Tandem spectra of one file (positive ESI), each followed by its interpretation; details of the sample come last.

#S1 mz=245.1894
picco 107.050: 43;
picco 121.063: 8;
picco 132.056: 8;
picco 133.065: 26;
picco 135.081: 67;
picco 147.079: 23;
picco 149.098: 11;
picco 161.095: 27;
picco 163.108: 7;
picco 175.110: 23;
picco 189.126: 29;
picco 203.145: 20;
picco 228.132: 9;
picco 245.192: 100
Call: Ion formula C17H25O+; adduct and structure open. It comes off at 1.3 min.

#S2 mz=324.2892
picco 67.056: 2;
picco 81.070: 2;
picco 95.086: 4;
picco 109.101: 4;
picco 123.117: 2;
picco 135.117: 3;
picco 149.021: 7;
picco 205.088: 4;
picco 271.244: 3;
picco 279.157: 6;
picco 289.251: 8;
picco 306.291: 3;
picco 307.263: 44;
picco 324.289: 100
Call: Ion formula C20H38NO2+; adduct and structure open. It comes off at 1.5 min.

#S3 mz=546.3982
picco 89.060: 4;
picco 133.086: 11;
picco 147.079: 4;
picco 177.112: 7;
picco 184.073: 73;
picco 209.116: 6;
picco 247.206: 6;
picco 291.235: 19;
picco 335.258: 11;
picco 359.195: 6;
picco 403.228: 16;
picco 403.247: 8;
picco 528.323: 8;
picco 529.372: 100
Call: Unknown. It comes off at 1.5 min.

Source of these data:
Organism or sample type: Mus musculus
Treatment: control diet
Material: dorsal root ganglia
Time: 24 weeks of age
Strain: C57BL/6
Title: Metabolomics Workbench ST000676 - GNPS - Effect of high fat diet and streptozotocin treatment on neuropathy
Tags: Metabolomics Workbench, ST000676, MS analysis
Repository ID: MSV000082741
